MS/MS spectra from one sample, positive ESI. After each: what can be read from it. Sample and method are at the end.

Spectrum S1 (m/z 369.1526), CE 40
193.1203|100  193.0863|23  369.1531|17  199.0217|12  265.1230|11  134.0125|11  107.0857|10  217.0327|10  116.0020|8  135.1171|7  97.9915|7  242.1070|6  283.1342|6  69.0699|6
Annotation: Fragment formulas: 193.1203 C10H18NaO2+, 193.0863 C11H13O3+. Likely formula C16H26O8 ([M+Na]+, ion C16H26NaO8+). Confidence 0.97.

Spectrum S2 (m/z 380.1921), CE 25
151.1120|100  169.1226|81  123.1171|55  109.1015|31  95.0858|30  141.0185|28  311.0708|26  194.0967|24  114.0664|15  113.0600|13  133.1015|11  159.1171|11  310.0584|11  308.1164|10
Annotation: Assigned ions: 169.1226 C10H17O2+, 151.1120 C10H15O+. Composition C16H30NO9+; not identified further. Confidence 0.97.

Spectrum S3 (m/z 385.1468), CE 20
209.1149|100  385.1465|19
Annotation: Likely formula C16H26O9 ([M+Na]+, ion C16H26NaO9+). Confidence 0.98.

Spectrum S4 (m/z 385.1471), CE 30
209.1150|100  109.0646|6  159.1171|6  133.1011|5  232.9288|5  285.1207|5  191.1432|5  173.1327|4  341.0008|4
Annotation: Likely formula C16H26O9 ([M+Na]+, ion C16H26NaO9+). Confidence 0.93.

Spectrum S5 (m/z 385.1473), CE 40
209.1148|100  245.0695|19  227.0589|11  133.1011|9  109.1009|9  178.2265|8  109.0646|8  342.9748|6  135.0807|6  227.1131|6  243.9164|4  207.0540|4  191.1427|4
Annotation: Main product ions: 209.1148 C10H18NaO3+, 133.1011 C10H13+, 109.1009 C8H13+. Likely formula C16H26O9 ([M+Na]+, ion C16H26NaO9+). Confidence 0.94.

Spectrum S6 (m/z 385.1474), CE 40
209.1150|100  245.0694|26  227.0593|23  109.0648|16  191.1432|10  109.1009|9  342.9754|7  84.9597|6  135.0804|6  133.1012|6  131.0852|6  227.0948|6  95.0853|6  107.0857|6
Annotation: Peaks explained: 209.1150 C10H18NaO3+, 191.1432 C13H19O+, 135.0804 C9H11O+, 133.1012 C10H13+, 109.1009 C8H13+, 109.0648 C7H9O+. Likely formula C16H26O9 ([M+Na]+, ion C16H26NaO9+). Confidence 0.93.

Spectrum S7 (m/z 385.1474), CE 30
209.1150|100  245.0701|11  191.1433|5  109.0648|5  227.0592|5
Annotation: Fragments: 209.1150 C10H18NaO3+, 191.1433 C13H19O+. Likely formula C16H26O9 ([M+Na]+, ion C16H26NaO9+). Confidence 0.95.

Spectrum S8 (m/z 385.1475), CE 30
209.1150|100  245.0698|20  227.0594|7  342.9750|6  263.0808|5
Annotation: Likely formula C16H26O9 ([M+Na]+, ion C16H26NaO9+). Confidence 0.96.

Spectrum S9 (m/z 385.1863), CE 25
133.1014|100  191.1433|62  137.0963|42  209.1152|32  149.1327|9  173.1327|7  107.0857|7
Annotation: Likely formula C19H28O8 ([M+H]+, ion C19H29O8+). Confidence 0.92.
Chance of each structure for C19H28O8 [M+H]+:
- CC1=CC(=O)CC(C)(C)C1C=CC(C)OC1OC(C(=O)O)C(O)C(O)C1O (in silico): 13%
- none of these: 87%

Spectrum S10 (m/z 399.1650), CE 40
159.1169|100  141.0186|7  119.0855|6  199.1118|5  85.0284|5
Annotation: Fragments: 159.1169 C12H15+, 141.0186 C6H5O4+, 119.0855 C9H11+. Likely formula C19H26O9 ([M+H]+, ion C19H27O9+). Confidence 0.96.

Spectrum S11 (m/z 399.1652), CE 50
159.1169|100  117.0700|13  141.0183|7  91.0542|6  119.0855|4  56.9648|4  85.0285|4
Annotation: Peaks explained: 159.1169 C12H15+, 141.0183 C6H5O4+, 117.0700 C9H9+. Likely formula C19H26O9 ([M+H]+, ion C19H27O9+). Confidence 0.94.

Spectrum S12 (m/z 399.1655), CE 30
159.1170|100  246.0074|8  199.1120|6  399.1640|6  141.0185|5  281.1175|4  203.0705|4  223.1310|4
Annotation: Assigned ions: 281.1175 C18H17O3+, 203.0705 C12H11O3+, 199.1120 C14H15O+, 159.1170 C12H15+, 141.0185 C6H5O4+. Likely formula C19H26O9 ([M+H]+, ion C19H27O9+). Confidence 0.94.

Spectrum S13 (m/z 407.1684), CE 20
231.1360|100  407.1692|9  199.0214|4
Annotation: Fragments: 231.1360 C13H20NaO2+, 199.0214 C6H8NaO6+. Likely formula C19H28O8 ([M+Na]+, ion C19H28NaO8+). Confidence 0.95.

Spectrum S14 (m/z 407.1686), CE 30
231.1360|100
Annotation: Likely formula C19H28O8 ([M+Na]+, ion C19H28NaO8+). Confidence 0.94.

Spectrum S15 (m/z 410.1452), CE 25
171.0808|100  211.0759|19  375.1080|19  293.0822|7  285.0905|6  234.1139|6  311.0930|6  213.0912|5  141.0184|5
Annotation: Assigned ions: 375.1080 C19H19O8+, 211.0759 C14H11O2+, 171.0808 C12H11O+. Likely formula C19H20O9 ([M+NH4]+, ion C19H24NO9+). Confidence 0.97.

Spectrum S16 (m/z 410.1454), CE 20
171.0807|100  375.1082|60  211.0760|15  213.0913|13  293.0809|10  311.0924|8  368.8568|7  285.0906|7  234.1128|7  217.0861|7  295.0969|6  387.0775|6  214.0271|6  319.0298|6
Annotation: Peaks explained: 375.1082 C19H19O8+, 211.0760 C14H11O2+, 171.0807 C12H11O+. Likely formula C19H20O9 ([M+NH4]+, ion C19H24NO9+). Confidence 0.95.

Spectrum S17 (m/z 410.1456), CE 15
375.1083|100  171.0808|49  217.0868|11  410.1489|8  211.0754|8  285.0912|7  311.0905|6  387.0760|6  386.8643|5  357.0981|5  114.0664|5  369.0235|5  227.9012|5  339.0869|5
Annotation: Main product ions: 375.1083 C19H19O8+, 217.0868 C13H13O3+, 171.0808 C12H11O+. Likely formula C19H20O9 ([M+NH4]+, ion C19H24NO9+). Confidence 0.95.

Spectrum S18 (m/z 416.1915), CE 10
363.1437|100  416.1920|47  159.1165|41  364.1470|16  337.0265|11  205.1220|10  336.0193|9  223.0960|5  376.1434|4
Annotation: Assigned ions: 363.1437 C19H23O7+, 205.1220 C13H17O2+, 159.1165 C12H15+. Likely formula C19H26O9 ([M+NH4]+, ion C19H30NO9+). Confidence 0.92.

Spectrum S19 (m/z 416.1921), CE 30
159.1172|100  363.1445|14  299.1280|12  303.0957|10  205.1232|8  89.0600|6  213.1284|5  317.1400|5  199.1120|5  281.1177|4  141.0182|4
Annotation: Peaks explained: 363.1445 C19H23O7+, 159.1172 C12H15+. Likely formula C19H26O9 ([M+NH4]+, ion C19H30NO9+). Confidence 0.98.

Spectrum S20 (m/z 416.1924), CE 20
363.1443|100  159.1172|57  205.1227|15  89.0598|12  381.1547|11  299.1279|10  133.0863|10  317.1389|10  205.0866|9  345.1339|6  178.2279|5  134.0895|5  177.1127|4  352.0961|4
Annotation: Main product ions: 363.1443 C19H23O7+, 159.1172 C12H15+. Likely formula C19H26O9 ([M+NH4]+, ion C19H30NO9+). Confidence 0.94.

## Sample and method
Species named by the depositors: Homo sapiens
Dataset: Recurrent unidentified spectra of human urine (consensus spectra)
